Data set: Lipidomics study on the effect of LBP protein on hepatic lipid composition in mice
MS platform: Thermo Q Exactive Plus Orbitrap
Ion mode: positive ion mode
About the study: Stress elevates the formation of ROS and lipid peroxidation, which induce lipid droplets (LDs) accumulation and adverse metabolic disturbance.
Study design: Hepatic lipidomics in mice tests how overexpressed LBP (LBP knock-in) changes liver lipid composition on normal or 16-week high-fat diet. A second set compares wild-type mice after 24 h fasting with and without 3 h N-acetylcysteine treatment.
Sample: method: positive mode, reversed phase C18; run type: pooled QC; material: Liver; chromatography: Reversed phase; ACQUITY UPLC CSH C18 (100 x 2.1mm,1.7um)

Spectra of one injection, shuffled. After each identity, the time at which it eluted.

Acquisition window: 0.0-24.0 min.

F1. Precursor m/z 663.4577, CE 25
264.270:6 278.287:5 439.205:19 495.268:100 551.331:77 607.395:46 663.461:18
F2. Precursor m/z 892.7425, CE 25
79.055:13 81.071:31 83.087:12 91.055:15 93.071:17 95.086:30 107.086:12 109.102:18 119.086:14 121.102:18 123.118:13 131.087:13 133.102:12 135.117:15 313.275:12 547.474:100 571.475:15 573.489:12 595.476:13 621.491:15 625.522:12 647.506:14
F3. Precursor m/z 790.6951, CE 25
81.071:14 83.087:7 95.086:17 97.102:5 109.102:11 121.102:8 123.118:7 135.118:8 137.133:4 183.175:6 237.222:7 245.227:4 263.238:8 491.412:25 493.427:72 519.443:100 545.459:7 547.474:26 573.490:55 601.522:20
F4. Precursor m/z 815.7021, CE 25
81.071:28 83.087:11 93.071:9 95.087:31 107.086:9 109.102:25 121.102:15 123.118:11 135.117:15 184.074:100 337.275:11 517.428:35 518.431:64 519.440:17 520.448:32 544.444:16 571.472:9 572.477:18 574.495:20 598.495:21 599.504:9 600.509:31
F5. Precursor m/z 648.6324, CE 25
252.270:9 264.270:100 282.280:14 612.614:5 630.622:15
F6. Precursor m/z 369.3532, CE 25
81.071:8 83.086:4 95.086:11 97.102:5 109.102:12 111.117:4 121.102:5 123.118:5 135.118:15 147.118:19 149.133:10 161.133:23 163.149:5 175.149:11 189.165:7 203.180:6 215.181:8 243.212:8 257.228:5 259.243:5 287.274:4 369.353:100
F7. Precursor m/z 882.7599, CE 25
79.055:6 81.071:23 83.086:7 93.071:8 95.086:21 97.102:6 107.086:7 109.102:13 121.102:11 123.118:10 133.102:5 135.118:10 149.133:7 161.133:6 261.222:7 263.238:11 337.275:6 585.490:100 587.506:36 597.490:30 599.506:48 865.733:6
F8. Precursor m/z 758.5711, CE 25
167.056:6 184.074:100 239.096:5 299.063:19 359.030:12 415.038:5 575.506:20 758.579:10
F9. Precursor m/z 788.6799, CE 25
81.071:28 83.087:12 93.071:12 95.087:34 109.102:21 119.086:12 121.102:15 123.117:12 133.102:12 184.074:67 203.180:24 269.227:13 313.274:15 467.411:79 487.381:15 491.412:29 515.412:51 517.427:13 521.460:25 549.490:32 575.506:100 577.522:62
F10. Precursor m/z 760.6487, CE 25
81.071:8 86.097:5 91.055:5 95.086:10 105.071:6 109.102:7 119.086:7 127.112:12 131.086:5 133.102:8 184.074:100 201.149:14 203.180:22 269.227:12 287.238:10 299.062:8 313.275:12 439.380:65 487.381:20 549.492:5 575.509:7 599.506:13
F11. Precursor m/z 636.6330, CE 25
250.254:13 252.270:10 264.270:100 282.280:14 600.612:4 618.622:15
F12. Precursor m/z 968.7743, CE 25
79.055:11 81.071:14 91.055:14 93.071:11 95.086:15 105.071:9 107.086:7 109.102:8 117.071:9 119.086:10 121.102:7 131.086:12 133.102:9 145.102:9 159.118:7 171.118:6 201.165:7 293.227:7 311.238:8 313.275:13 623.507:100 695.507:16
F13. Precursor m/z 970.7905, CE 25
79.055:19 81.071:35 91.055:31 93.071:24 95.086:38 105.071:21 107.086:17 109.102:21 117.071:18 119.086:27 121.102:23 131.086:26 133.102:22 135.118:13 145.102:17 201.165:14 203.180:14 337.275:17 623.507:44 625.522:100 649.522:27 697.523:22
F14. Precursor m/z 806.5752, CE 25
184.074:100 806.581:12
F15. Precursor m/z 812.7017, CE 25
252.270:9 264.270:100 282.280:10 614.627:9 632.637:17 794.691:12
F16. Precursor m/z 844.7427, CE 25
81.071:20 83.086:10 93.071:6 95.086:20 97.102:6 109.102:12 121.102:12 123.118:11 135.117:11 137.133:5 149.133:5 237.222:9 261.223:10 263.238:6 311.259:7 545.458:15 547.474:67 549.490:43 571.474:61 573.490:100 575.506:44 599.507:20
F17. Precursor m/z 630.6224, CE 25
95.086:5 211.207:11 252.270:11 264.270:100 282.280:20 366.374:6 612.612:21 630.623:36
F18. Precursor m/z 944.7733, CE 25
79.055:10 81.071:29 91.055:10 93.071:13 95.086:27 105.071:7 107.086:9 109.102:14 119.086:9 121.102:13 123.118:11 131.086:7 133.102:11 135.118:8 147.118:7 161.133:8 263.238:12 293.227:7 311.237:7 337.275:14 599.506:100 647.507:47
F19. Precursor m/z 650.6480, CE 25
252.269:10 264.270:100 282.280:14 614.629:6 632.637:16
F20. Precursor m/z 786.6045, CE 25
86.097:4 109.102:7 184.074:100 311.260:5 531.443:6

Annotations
F1 (663.4577): Level 2: Tris(2,4-di-tert-butylphenyl)phosphate | C42H63O4P | [M+H]+ | CC(C)(C)c1ccc(OP(=O)(Oc2ccc(C(C)(C)C)cc2C(C)(C)C)Oc2ccc(C(C)(C)C)cc2C(C)(C)C)c(C(C)(C)C)c1. Compound class: Organic acids and derivatives > Organic phosphoric acids and derivatives. Observed at 14.1 min.
Fragment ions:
  m/z 495.268 C30H40O4P+ (loss of C12H24)
  m/z 607.395 C38H56O4P+ (loss of C4H8)
  m/z 663.461 C42H64O4P+ (precursor)
F2 (892.7425): Lipid: TG 54:8 (C57H94O6, [M+NH4]+). Sum composition; the individual chains are not resolved. Observed at 15.8 min.
Fragment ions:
  m/z 79.055 C6H7+
  m/z 81.071 C6H9+
  m/z 83.087 C6H11+
  m/z 91.055 C7H7+
  m/z 93.071 C7H9+
  m/z 95.086 C7H11+
  m/z 107.086 C8H11+
  m/z 109.102 C8H13+
  m/z 119.086 C9H11+
  m/z 121.102 C9H13+
  m/z 123.118 C9H15+
  m/z 131.087 C10H11+
  m/z 133.102 C10H13+
  m/z 135.117 C10H15+
  m/z 313.275 C19H37O3+
  m/z 571.475 C37H63O4+
  m/z 595.476 C39H63O4+
  m/z 621.491 C41H65O4+
F3 (790.6951): Lipid: TG 46:3 (C49H88O6, [M+NH4]+). Sum composition; the individual chains are not resolved. Observed at 15.5 min.
Fragment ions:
  m/z 81.071 C6H9+
  m/z 83.087 C6H11+
  m/z 95.086 C7H11+
  m/z 97.102 C7H13+
  m/z 109.102 C8H13+
  m/z 121.102 C9H13+
  m/z 123.118 C9H15+
  m/z 135.118 C10H15+
  m/z 137.133 C10H17+
  m/z 183.175 C12H23O+
  m/z 491.412 C31H55O4+
  m/z 519.443 C33H59O4+
  m/z 545.459 C35H61O4+
  m/z 601.522 C39H69O4+ (loss of C10H23NO2)
F4 (815.7021): Level 3: SM 42:1;O2 | C47H95N2O6P | [M+H]+. Sum composition; the individual chains are not resolved. Observed at 15.1 min.
Fragment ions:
  m/z 81.071 C6H9+
  m/z 83.087 C6H11+
  m/z 93.071 C7H9+
  m/z 95.087 C7H11+
  m/z 107.086 C8H11+
  m/z 109.102 C8H13+
  m/z 121.102 C9H13+
  m/z 123.118 C9H15+
  m/z 135.117 C10H15+
  m/z 184.074 C5H15NO4P+
  m/z 337.275 C21H37O3+
F5 (648.6324): Head-group and chain ions give ceramide: Cer 18:1;O2/24:1, C42H81NO3, [M+H]+. Double-bond positions are not determined. Observed at 13.8 min.
Fragment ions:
  m/z 252.270 C17H34N+
  m/z 282.280 C18H36NO+
  m/z 612.614 C42H78NO+ (loss of 2 H2O)
  m/z 630.622 C42H80NO2+ (loss of H2O)
F6 (369.3532): Ion formula C27H45+; adduct and structure open. Likely class: Steroids and steroid derivatives. Observed at 15.4 min.
Fragment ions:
  m/z 81.071 C6H9+
  m/z 83.086 C6H11+
  m/z 95.086 C7H11+
  m/z 97.102 C7H13+
  m/z 109.102 C8H13+
  m/z 111.117 C8H15+
  m/z 121.102 C9H13+
  m/z 123.118 C9H15+
  m/z 135.118 C10H15+
  m/z 147.118 C11H15+
  m/z 149.133 C11H17+
  m/z 161.133 C12H17+
  m/z 163.149 C12H19+
  m/z 175.149 C13H19+ (loss of C14H26)
  m/z 189.165 C14H21+ (loss of C13H24)
  m/z 203.180 C15H23+ (loss of C12H22)
  m/z 215.181 C16H23+ (loss of C11H22)
  m/z 243.212 C18H27+ (loss of C9H18)
  m/z 257.228 C19H29+ (loss of C8H16)
  m/z 369.353 C27H45+ (precursor)
F7 (882.7599): [M+NH4]+ of TG 53:6, C56H96O6 (rule-based lipid annotation). Observed at 16.0 min.
Fragment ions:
  m/z 79.055 C6H7+
  m/z 81.071 C6H9+
  m/z 83.086 C6H11+
  m/z 93.071 C7H9+
  m/z 95.086 C7H11+
  m/z 97.102 C7H13+
  m/z 107.086 C8H11+
  m/z 109.102 C8H13+
  m/z 121.102 C9H13+
  m/z 123.118 C9H15+
  m/z 133.102 C10H13+
  m/z 135.118 C10H15+
  m/z 149.133 C11H17+
  m/z 161.133 C12H17+
  m/z 585.490 C38H65O4+
  m/z 587.506 C38H67O4+
  m/z 597.490 C39H65O4+
  m/z 599.506 C39H67O4+
  m/z 865.733 C56H97O6+ (loss of NH3)
F8 (758.5711): Level 3: PC 34:2 | C42H80NO8P | [M+H]+. Observed at 14.2 min.
Fragment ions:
  m/z 184.074 C5H15NO4P+
  m/z 575.506 C37H67O4+ (loss of C5H14NO4P)
  m/z 758.579 C42H81NO8P+ (precursor)
F9 (788.6799): Lipid: TG 46:4 (C49H86O6, [M+NH4]+). Sum composition; the individual chains are not resolved. Observed at 15.4 min.
Fragment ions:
  m/z 81.071 C6H9+
  m/z 83.087 C6H11+
  m/z 93.071 C7H9+
  m/z 95.087 C7H11+
  m/z 109.102 C8H13+
  m/z 119.086 C9H11+
  m/z 121.102 C9H13+
  m/z 123.117 C9H15+
  m/z 133.102 C10H13+
  m/z 203.180 C15H23+
  m/z 487.381 C31H51O4+
  m/z 491.412 C31H55O4+
  m/z 515.412 C33H55O4+
  m/z 521.460 C33H61O4+
  m/z 549.490 C35H65O4+
  m/z 577.522 C37H69O4+
F10 (760.6487): [M+NH4]+ of TG 44:4, C47H82O6 (rule-based lipid annotation). Sum composition; the individual chains are not resolved. Observed at 14.6 min.
Fragment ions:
  m/z 81.071 C6H9+
  m/z 91.055 C7H7+
  m/z 95.086 C7H11+
  m/z 105.071 C8H9+
  m/z 109.102 C8H13+
  m/z 119.086 C9H11+
  m/z 127.112 C8H15O+
  m/z 131.086 C10H11+
  m/z 133.102 C10H13+
  m/z 203.180 C15H23+
  m/z 313.275 C19H37O3+
  m/z 439.380 C27H51O4+
  m/z 487.381 C31H51O4+
  m/z 549.492 C35H65O4+
  m/z 575.509 C37H67O4+ (loss of C10H19NO2)
F11 (636.6330): Head-group and chain ions give ceramide: Cer 18:1;O2/23:0, C41H81NO3, [M+H]+. Observed at 14.4 min.
Fragment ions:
  m/z 250.254 C17H32N+
  m/z 264.270 C18H34N+
  m/z 282.280 C18H36NO+
  m/z 600.612 C41H78NO+ (loss of 2 H2O)
  m/z 618.622 C41H80NO2+ (loss of H2O)
F12 (968.7743): triacylglycerol; TG 60:12; C63H98O6; [M+NH4]+. Sum composition; the individual chains are not resolved. Observed at 15.9 min.
Fragment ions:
  m/z 79.055 C6H7+
  m/z 81.071 C6H9+
  m/z 91.055 C7H7+
  m/z 93.071 C7H9+
  m/z 95.086 C7H11+
  m/z 105.071 C8H9+
  m/z 107.086 C8H11+
  m/z 109.102 C8H13+
  m/z 117.071 C9H9+
  m/z 119.086 C9H11+
  m/z 121.102 C9H13+
  m/z 131.086 C10H11+
  m/z 133.102 C10H13+
  m/z 145.102 C11H13+
  m/z 159.118 C12H15+
  m/z 171.118 C13H15+
  m/z 201.165 C15H21+
  m/z 313.275 C19H37O3+
  m/z 623.507 C41H67O4+
  m/z 695.507 C47H67O4+
F13 (970.7905): Level 3: TG 60:11 | C63H100O6 | [M+NH4]+. Observed at 16.0 min.
Fragment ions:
  m/z 79.055 C6H7+
  m/z 81.071 C6H9+
  m/z 91.055 C7H7+
  m/z 93.071 C7H9+
  m/z 95.086 C7H11+
  m/z 105.071 C8H9+
  m/z 107.086 C8H11+
  m/z 109.102 C8H13+
  m/z 117.071 C9H9+
  m/z 119.086 C9H11+
  m/z 121.102 C9H13+
  m/z 131.086 C10H11+
  m/z 133.102 C10H13+
  m/z 135.118 C10H15+
  m/z 145.102 C11H13+
  m/z 201.165 C15H21+
  m/z 623.507 C41H67O4+
  m/z 625.522 C41H69O4+
  m/z 649.522 C43H69O4+
  m/z 697.523 C47H69O4+
F14 (806.5752): phosphatidylcholine; PC 38:6; C46H80NO8P; [M+H]+. Sum composition; the individual chains are not resolved. Observed at 14.3 min.
Fragment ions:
  m/z 184.074 C5H15NO4P+
  m/z 806.581 C46H81NO8P+ (precursor)
F15 (812.7017): Lipid: HexCer 18:1;O2/24:0 (C48H93NO8, [M+H]+). Observed at 13.9 min.
Fragment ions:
  m/z 252.270 C17H34N+
  m/z 282.280 C18H36NO+
  m/z 614.627 C42H80NO+ (loss of C6H14O7)
  m/z 632.637 C42H82NO2+ (loss of C6H12O6)
  m/z 794.691 C48H92NO7+ (loss of H2O)
F16 (844.7427): Lipid: TG 50:4 (C53H94O6, [M+NH4]+). Observed at 16.2 min.
Fragment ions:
  m/z 81.071 C6H9+
  m/z 83.086 C6H11+
  m/z 93.071 C7H9+
  m/z 95.086 C7H11+
  m/z 97.102 C7H13+
  m/z 109.102 C8H13+
  m/z 121.102 C9H13+
  m/z 123.118 C9H15+
  m/z 135.117 C10H15+
  m/z 137.133 C10H17+
  m/z 149.133 C11H17+
  m/z 237.222 C16H29O+
  m/z 261.223 C18H29O+
  m/z 263.238 C18H31O+
  m/z 599.507 C39H67O4+
F17 (630.6224): Lipid: Cer 18:1;O2/24:1 (C42H81NO3, [M+H-H2O]+). Observed at 15.3 min.
Fragment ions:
  m/z 95.086 C7H11+
  m/z 211.207 C14H27O+
  m/z 252.270 C17H34N+
  m/z 264.270 C18H34N+
  m/z 612.612 C42H78NO+ (loss of H2O)
  m/z 630.623 C42H80NO2+ (precursor)
F18 (944.7733): Lipid: TG 58:10 (C61H98O6, [M+NH4]+). Sum composition; the individual chains are not resolved. Observed at 15.8 min.
Fragment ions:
  m/z 79.055 C6H7+
  m/z 81.071 C6H9+
  m/z 91.055 C7H7+
  m/z 93.071 C7H9+
  m/z 95.086 C7H11+
  m/z 105.071 C8H9+
  m/z 107.086 C8H11+
  m/z 109.102 C8H13+
  m/z 119.086 C9H11+
  m/z 121.102 C9H13+
  m/z 123.118 C9H15+
  m/z 131.086 C10H11+
  m/z 133.102 C10H13+
  m/z 135.118 C10H15+
  m/z 147.118 C11H15+
  m/z 161.133 C12H17+
  m/z 599.506 C39H67O4+
  m/z 647.507 C43H67O4+
F19 (650.6480): ceramide; Cer 18:1;O2/24:0; C42H83NO3; [M+H]+. Double-bond positions are not determined. Observed at 14.9 min.
Fragment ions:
  m/z 614.629 C42H80NO+ (loss of 2 H2O)
F20 (786.6045): PC 36:2, C44H84NO8P, [M+H]+; phosphatidylcholine by its class-specific fragments. Sum composition; the individual chains are not resolved. Observed at 14.1 min.
Fragment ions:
  m/z 86.097 C5H12N+
  m/z 109.102 C8H13+
  m/z 184.074 C5H15NO4P+
  m/z 311.260 C19H35O3+
